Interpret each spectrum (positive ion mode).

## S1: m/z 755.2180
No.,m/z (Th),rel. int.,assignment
1,145.028,20,C9H5O2+
2,177.055,100,C10H9O3+
3,271.061,5,
4,295.061,4,
5,313.071,77,C17H13O6+
6,337.071,3,
7,415.103,5,C21H19O9+
Identity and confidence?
C37H39O17+; most likely C37H38O17 as [M+H]+. No structure assigned. Class: Flavonoids. Estimated probability 0.99. Elutes at 386 s.
Structure candidates for C37H38O17 [M+H]+, most likely first: COc1cc(C=CC(=O)OCC2OC(c3c(O)cc4oc(-c5ccc(O)cc5)cc(=O)c4c3O)C(OC3OC(C)C(O)C(O)C3O)C(O)C2O)ccc1O (in silico): 0.09 | COc1cc(C=CC(=O)OCC2OC(c3c(O)cc(O)c4c(=O)cc(-c5ccc(O)cc5)oc34)C(OC3OC(C)C(O)C(O)C3O)C(O)C2O)ccc1O (in silico): 0.06 | other: 0.85

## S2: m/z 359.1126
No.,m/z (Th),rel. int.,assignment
1,103.054,3,
2,105.070,4,
3,107.049,5,C7H7O+
4,121.065,5,C8H9O+
5,131.049,5,C9H7O+
6,133.065,20,C9H9O+
7,136.052,5,
8,137.060,100,C8H9O2+
9,145.065,5,C10H9O+
10,146.073,6,
11,147.080,6,C10H11O+
12,151.075,81,C9H11O2+
13,163.075,6,C10H11O2+
14,165.055,9,C9H9O3+
15,165.091,7,C10H13O2+
16,177.091,25,C11H13O2+
17,189.091,5,C12H13O2+
18,203.107,4,
19,207.065,5,C11H11O4+
Best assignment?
Tentative composition C19H19O7+. Estimated probability 0.70. Elutes at 389 s.

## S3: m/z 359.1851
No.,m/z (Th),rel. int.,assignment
1,105.070,5,C8H9+
2,121.065,5,C8H9O+
3,131.049,6,C9H7O+
4,133.065,21,C9H9O+
5,136.052,7,
6,137.060,100,C8H9O2+
7,145.065,4,C10H9O+
8,146.073,5,
9,147.081,6,C10H11O+
10,150.068,3,
11,151.075,86,C9H11O2+
12,163.075,6,C10H11O2+
13,165.091,7,C10H13O2+
14,177.091,25,C11H13O2+
15,189.091,5,C12H13O2+
What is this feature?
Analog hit: Secoisolariciresinol | COc1cc(CC(CO)C(CO)Cc2ccc(O)c(OC)c2)ccc1O | [M+H-H2O]+ | delta +14.0157 | +CH2. Ion formula C21H27O5+. Suggests one more CH2 (methylated form or homolog). Treat the relationship as a lead only. Elutes at 390 s.

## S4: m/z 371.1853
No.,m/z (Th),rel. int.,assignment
1,101.059,5,C5H9O2+
2,111.044,4,C6H7O2+
3,131.049,4,C9H7O+
4,133.065,15,C9H9O+
5,135.044,22,C8H7O2+
6,137.060,100,C8H9O2+
7,151.075,18,C9H11O2+
8,161.060,6,C10H9O2+
9,163.075,11,C10H11O2+
10,165.091,5,C10H13O2+
11,166.062,25,C9H10O3+•
12,167.070,7,C9H11O3+
13,175.076,6,C11H11O2+
14,176.083,7,
15,177.091,13,C11H13O2+
16,181.086,67,C10H13O3+
17,187.075,5,C12H11O2+
18,188.084,4,
19,189.091,10,C12H13O2+
20,193.086,8,C11H13O3+
21,195.101,5,C11H15O3+
22,207.102,11,C12H15O3+
Which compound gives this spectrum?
Ion formula C22H27O5+; adduct and structure open. Estimated probability 1.00. Elutes at 391 s.

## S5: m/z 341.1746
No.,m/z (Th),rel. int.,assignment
1,103.054,5,C8H7+
2,105.070,8,C8H9+
3,107.049,4,C7H7O+
4,121.065,12,C8H9O+
5,131.049,8,C9H7O+
6,133.065,36,C9H9O+
7,136.052,14,C8H8O2+•
8,137.060,100,C8H9O2+
9,145.065,4,C10H9O+
10,146.072,7,
11,147.080,7,C10H11O+
12,150.068,6,
13,151.075,95,C9H11O2+
14,154.123,7,
15,162.067,4,
16,163.075,10,C10H11O2+
17,165.091,13,C10H13O2+
18,175.075,5,C11H11O2+
19,177.091,38,C11H13O2+
20,187.076,4,C12H11O2+
21,189.091,12,C12H13O2+
22,203.107,5,C13H15O2+
What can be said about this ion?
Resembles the [M+H-2H2O]+ spectrum of Secoisolariciresinol (COc1cc(CC(CO)C(CO)Cc2ccc(O)c(OC)c2)ccc1O, m/z 327.1591); the precursor differs by +CH2. Ion formula C21H25O4+. The link is tentative. Elutes at 392 s.

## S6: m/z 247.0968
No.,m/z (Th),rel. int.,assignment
1,115.054,6,C9H7+
2,117.070,7,C9H9+
3,128.062,21,C10H8+•
4,129.070,24,C10H9+
5,138.068,9,
6,141.070,5,C11H9+
7,142.078,5,
8,143.085,6,C11H11+
9,145.065,40,C10H9O+
10,157.065,33,C11H9O+ (C3H6O3 lost)
11,158.073,33,C11H10O+•
12,159.080,25,C11H11O+ (C3H4O3 lost)
13,160.088,8,
14,161.060,7,C10H9O2+ (C4H6O2 lost)
15,172.088,100,C12H12O+•
16,173.060,63,C11H9O2+ (C3H6O2 lost)
17,174.068,44,C11H10O2+•
18,175.076,10,C11H11O2+ (C3H4O2 lost)
19,188.083,85,C12H12O2+•
20,189.091,61,C12H13O2+ (C2H2O2 lost)
21,201.091,10,C13H13O2+ (CH2O2 lost)
22,203.107,15,C13H15O2+ (CO2 lost)
Annotation?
Ion formula C14H15O4+; adduct and structure open. Estimated probability 1.00. Elutes at 403 s.

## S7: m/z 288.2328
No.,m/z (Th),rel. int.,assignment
1,70.065,17,C4H8N+
2,81.070,12,C6H9+
3,84.081,10,C5H10N+
4,91.055,6,C7H7+
5,93.070,11,C7H9+
6,105.070,23,C8H9+
7,107.073,14,C7H9N+•
8,107.086,6,C8H11+
9,119.086,22,C9H11+
10,120.081,7,C8H10N+
11,122.097,38,C8H12N+
12,124.113,31,C8H14N+
13,131.086,6,C10H11+
14,133.102,11,C10H13+
15,134.097,100,C9H12N+
16,137.121,9,
17,145.102,13,
18,148.113,11,
19,188.144,10,
20,202.160,5,
21,216.176,7,
22,288.234,6,precursor
Identity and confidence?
Ion formula C19H30NO+; adduct and structure open. Another ion of the same compound would help confirm this. Estimated probability 0.96. Elutes at 407 s.

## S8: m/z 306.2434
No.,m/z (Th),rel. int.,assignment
1,93.070,3,
2,95.073,3,
3,122.096,100,C8H12N+
4,137.096,3,
5,137.120,36,
6,138.127,8,C9H16N+
7,150.128,4,
8,274.217,47,C18H28NO+ (CH4O lost)
Annotation?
Ion formula C19H32NO2+; adduct and structure open. Estimated probability 1.00. Elutes at 413 s.

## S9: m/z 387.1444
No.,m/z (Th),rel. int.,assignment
1,131.049,7,C9H7O+
2,137.059,100,C8H9O2+
3,143.049,3,
4,151.039,15,C8H7O3+
5,163.075,6,C10H11O2+
6,167.070,13,C9H11O3+
7,173.060,4,C11H9O2+
8,181.049,20,C9H9O4+
9,181.086,7,C10H13O3+
10,191.070,13,C11H11O3+
Identity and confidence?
Ion formula C21H23O7+; adduct and structure open. Estimated probability 1.00. Elutes at 413 s.

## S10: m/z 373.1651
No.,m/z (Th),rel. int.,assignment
1,103.054,6,C8H7+
2,105.070,3,
3,107.049,4,C7H7O+
4,131.049,16,C9H7O+
5,133.065,6,C9H9O+
6,135.044,100,C8H7O2+
7,137.060,5,C8H9O2+
8,149.060,5,C9H9O2+
9,151.076,3,
10,161.060,15,C10H9O2+
11,163.075,12,C10H11O2+
12,167.070,36,C9H11O3+
13,185.060,3,
14,193.086,4,
What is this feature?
Ion formula C21H25O6+; adduct and structure open. Estimated probability 1.00. Elutes at 418 s.

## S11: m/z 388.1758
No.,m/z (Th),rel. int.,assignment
1,89.059,12,
2,131.049,11,C9H7O+
3,133.065,5,C9H9O+
4,135.044,13,C8H7O2+
5,137.059,32,C8H9O2+
6,138.063,10,
7,150.067,5,
8,151.039,14,C8H7O3+
9,151.075,18,C9H11O2+
10,154.122,9,C9H16NO+
11,161.060,7,C10H9O2+
12,162.067,6,
13,167.070,20,C9H11O3+
14,168.074,8,
15,177.055,6,C10H9O3+
16,178.063,6,
17,181.049,14,C9H9O4+
18,190.062,35,C11H10O3+•
19,191.034,7,C10H7O4+
20,193.086,30,C11H13O3+
21,206.057,11,C11H10O4+•
22,221.081,100,C12H13O4+
What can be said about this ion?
Ion formula C21H26NO6+; adduct and structure open. Estimated probability 0.99. Elutes at 418 s.

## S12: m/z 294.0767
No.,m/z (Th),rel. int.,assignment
1,84.081,3,
2,192.081,4,C14H10N+
3,195.068,10,
4,226.895,3,
5,233.047,9,
6,234.055,6,C15H8NO2+ (C2H4O2 lost)
7,251.058,43,C15H9NO3+•
8,261.043,13,
9,266.081,13,C16H12NO3+ (CO lost)
10,276.066,27,C17H10NO3+ (H2O lost)
11,279.018,4,
12,279.053,100,C16H9NO4+•
13,294.076,31,precursor
Identity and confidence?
C17H12NO4+; most likely C17H11NO4 as [M+H]+. No structure assigned. Estimated probability 0.99. Elutes at 426 s.

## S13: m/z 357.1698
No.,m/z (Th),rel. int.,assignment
1,91.054,6,C7H7+
2,96.081,4,
3,115.964,5,
4,119.049,4,C8H7O+
5,121.065,10,C8H9O+
6,122.068,5,
7,131.048,4,C9H7O+
8,135.044,18,C8H7O2+
9,137.060,100,C8H9O2+
10,149.060,9,C9H9O2+
11,151.075,69,C9H11O2+
12,161.060,5,C10H9O2+
13,163.074,4,C10H11O2+
14,172.088,5,
15,175.076,14,C11H11O2+
16,188.083,15,C12H12O2+•
17,189.092,5,
18,203.106,31,C13H15O2+
19,205.122,4,C13H17O2+
20,215.107,13,C14H15O2+
21,297.112,4,C18H17O4+ (C3H8O lost)
22,311.128,6,C19H19O4+ (C2H6O lost)
What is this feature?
Ion formula C21H25O5+; adduct and structure open. Estimated probability 1.00. Elutes at 427 s.

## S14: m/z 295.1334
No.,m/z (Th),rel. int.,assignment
1,105.070,10,C8H9+
2,107.049,100,C7H7O+
3,121.065,14,C8H9O+
4,131.049,5,C9H7O+
5,133.065,47,C9H9O+
6,135.044,18,C8H7O2+
7,145.065,9,C10H9O+
8,161.060,7,C10H9O2+
Which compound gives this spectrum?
Ion formula C19H19O3+; adduct and structure open. Estimated probability 0.97. Elutes at 427 s.

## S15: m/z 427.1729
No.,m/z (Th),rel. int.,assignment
1,75.964,3,
2,85.962,3,
3,101.060,3,C5H9O2+
4,159.042,54,C8H8NaO2+
5,160.045,14,
6,185.220,3,
7,189.052,23,C9H10NaO3+
8,204.076,3,
9,205.078,3,
10,245.079,15,C12H14NaO4+
11,358.739,3,
12,378.056,3,
13,412.151,10,
14,427.173,100,precursor
Best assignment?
C22H28NaO7+; most likely C22H28O7 as [M+Na]+. No structure assigned. Estimated probability 0.93. Elutes at 430 s.
Structure candidates for C22H28O7 [M+Na]+, most likely first: dihydroclusin, COc1cc(CC(CO)C(CO)Cc2ccc3c(c2)OCO3)cc(OC)c1OC: 0.44 | other: 0.56

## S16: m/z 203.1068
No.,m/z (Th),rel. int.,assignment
1,67.054,5,C5H7+
2,79.054,5,C6H7+
3,81.070,8,C6H9+
4,91.054,8,C7H7+
5,95.085,9,C7H11+
6,105.070,15,C8H9+ (C5H6O2 lost)
7,115.054,15,C9H7+ (C4H8O2 lost)
8,117.070,5,C9H9+ (C4H6O2 lost)
9,119.085,10,C9H11+ (C4H4O2 lost)
10,128.062,100,C10H8+•
11,129.069,7,C10H9+ (C3H6O2 lost)
12,141.070,6,C11H9+ (C2H6O2 lost)
13,143.085,77,C11H11+ (C2H4O2 lost)
14,145.065,23,C10H9O+ (C3H6O lost)
15,147.116,7,C11H15+ (C2O2 lost)
16,159.044,10,C10H7O2+ (C3H8 lost)
17,160.052,11,C10H8O2+•
18,171.080,14,C12H11O+ (CH4O lost)
19,173.060,9,C11H9O2+ (C2H6 lost)
20,174.067,18,C11H10O2+•
21,175.075,8,C11H11O2+ (C2H4 lost)
22,188.083,18,C12H12O2+•
What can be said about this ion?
Ion formula C13H15O2+; adduct and structure open. Estimated probability 0.99. Elutes at 431 s.

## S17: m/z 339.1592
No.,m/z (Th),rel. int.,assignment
1,103.054,5,C8H7+
2,121.065,4,
3,131.049,27,C9H7O+
4,136.052,5,
5,137.060,24,C8H9O2+
6,145.028,3,
7,146.073,9,
8,150.067,7,
9,151.075,100,C9H11O2+
10,163.075,51,C10H11O2+
11,165.091,86,C10H13O2+
12,175.075,13,C11H11O2+
13,177.055,4,C10H9O3+
14,177.091,63,C11H13O2+
15,187.075,7,C12H11O2+
16,189.091,13,C12H13O2+
17,201.091,6,C13H13O2+
18,308.140,5,
What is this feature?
Ion formula C21H23O4+; adduct and structure open. Estimated probability 0.99. Elutes at 431 s.

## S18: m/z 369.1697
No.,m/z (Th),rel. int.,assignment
1,91.054,5,C7H7+
2,103.054,8,C8H7+
3,119.049,5,C8H7O+
4,131.049,38,C9H7O+
5,137.060,100,C8H9O2+
6,150.068,5,
7,151.075,82,C9H11O2+
8,163.075,71,C10H11O2+
9,166.063,27,C9H10O3+•
10,175.076,11,C11H11O2+
11,176.083,25,C11H12O2+•
12,180.078,22,C10H12O3+•
13,181.086,50,C10H13O3+
14,187.076,22,C12H11O2+
15,188.083,6,
16,195.102,58,C11H15O3+
17,201.091,12,C13H13O2+
18,207.102,60,C12H15O3+
19,214.099,9,
20,219.102,18,C13H15O3+
21,323.128,8,C20H19O4+ (C2H6O lost)
22,338.151,14,C21H22O4+•
Which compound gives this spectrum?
Ion formula C22H25O5+; adduct and structure open. Estimated probability 0.98. Elutes at 433 s.

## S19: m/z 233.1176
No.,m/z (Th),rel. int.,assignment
1,128.062,11,C10H8+•
2,129.070,13,C10H9+
3,131.085,9,C10H11+
4,143.085,9,C11H11+ (C3H6O3 lost)
5,145.065,17,C10H9O+ (C4H8O2 lost)
6,151.075,11,C9H11O2+ (C5H6O lost)
7,157.065,21,C11H9O+ (C3H8O2 lost)
8,158.072,19,C11H10O+•
9,159.080,35,C11H11O+ (C3H6O2 lost)
10,169.065,15,C12H9O+ (C2H8O2 lost)
11,171.080,22,C12H11O+ (C2H6O2 lost)
12,172.088,69,C12H12O+•
13,173.060,33,C11H9O2+ (C3H8O lost)
14,174.067,13,C11H10O2+•
15,174.104,25,C12H14O+•
16,184.088,25,C13H12O+•
17,185.060,10,C12H9O2+ (C2H8O lost)
18,188.083,100,C12H12O2+•
19,189.091,8,C12H13O2+ (C2H4O lost)
20,200.083,14,C13H12O2+•
21,203.107,32,C13H15O2+ (CH2O lost)
22,215.107,14,C14H15O2+ (H2O lost)
Identity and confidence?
Ion formula C14H17O3+; adduct and structure open. Estimated probability 1.00. Elutes at 435 s.

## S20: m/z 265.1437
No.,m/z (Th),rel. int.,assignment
1,55.054,6,C4H7+
2,81.070,5,C6H9+
3,93.070,6,C7H9+
4,145.065,12,C10H9O+
5,173.059,17,
6,173.096,30,C12H13O+ (C3H8O3 lost)
7,181.085,10,C10H13O3+ (C5H8O lost)
8,185.096,8,C13H13O+ (C2H8O3 lost)
9,189.091,18,C12H13O2+ (C3H8O2 lost)
10,190.098,6,
11,191.071,7,C11H11O3+ (C4H10O lost)
12,200.083,5,
13,201.091,51,C13H13O2+ (C2H8O2 lost)
14,203.106,6,C13H15O2+ (C2H6O2 lost)
15,204.114,10,C13H16O2+•
16,205.086,16,C12H13O3+ (C3H8O lost)
17,216.114,100,C14H16O2+•
18,217.086,19,C13H13O3+ (C2H8O lost)
19,219.101,5,C13H15O3+ (C2H6O lost)
20,220.109,17,C13H16O3+•
21,232.109,7,
22,247.134,5,
Annotation?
Ion formula C15H21O4+; adduct and structure open. Estimated probability 1.00. Elutes at 435 s.

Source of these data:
Species: Piper nigrum
Sample: method: Orbitrap ID-X, LC-MS/MS
Dataset: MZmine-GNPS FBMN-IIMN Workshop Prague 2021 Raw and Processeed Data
